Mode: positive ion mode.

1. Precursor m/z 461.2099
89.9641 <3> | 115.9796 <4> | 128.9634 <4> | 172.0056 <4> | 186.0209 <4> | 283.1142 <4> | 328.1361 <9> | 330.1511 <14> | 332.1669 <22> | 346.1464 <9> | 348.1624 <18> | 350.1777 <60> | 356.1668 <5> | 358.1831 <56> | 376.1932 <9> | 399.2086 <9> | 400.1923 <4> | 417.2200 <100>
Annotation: Unknown. tR 14.6 min.

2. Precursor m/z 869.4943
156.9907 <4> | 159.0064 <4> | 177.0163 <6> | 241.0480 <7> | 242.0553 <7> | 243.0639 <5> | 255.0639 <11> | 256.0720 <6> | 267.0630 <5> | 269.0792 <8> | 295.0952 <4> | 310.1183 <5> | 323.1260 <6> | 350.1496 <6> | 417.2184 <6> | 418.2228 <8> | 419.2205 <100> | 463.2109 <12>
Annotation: No confident match or formula. tR 14.7 min.

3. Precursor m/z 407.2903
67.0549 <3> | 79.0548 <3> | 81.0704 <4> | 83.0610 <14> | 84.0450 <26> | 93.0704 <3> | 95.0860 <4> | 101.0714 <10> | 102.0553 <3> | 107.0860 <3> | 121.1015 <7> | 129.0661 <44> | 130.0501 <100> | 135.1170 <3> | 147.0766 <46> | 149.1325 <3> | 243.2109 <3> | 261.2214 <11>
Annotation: FA 18:3 amide of glutamine, C23H38N2O4, [M+H]+ (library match). Double-bond position and branching are not determined. Compound class: N-acyl amide. tR 14.8 min.
Fragment ions: 261.2214: C18H29O+ | 243.2109: C18H27+ | 149.1325: C11H17+ | 147.0766: C5H11N2O3+ | 135.1170: C10H15+ | 130.0501: C5H8NO3+ | 129.0661: C5H9N2O2+ | 121.1015: C9H13+ | 107.0860: C8H11+ | 102.0553: C4H8NO2+ | 101.0714: C4H9N2O+ | 95.0860: C7H11+ | 93.0704: C7H9+ | 84.0450: C4H6NO+ | 83.0610: C4H7N2+ | 81.0704: C6H9+ | 79.0548: C6H7+

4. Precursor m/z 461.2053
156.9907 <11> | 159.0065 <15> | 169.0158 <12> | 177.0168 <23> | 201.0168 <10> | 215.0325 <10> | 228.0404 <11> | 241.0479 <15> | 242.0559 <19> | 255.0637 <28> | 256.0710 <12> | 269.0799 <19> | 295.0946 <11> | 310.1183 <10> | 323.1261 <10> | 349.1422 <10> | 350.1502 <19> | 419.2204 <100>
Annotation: No annotation. tR 14.7 min.

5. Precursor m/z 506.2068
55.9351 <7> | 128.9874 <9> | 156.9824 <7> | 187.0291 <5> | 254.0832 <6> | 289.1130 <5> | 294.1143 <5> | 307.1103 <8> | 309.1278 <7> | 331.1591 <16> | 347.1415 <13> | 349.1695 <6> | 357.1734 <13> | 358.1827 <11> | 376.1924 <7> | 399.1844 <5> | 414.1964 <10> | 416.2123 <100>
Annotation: Unassigned. tR 14.7 min.

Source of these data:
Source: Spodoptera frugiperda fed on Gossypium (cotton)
Instrument: Q Exactive
Preparation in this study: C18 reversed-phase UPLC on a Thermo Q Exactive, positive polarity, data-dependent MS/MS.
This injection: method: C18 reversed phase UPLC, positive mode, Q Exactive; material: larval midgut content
Project: Massive Cotton pos gutcontent faeces
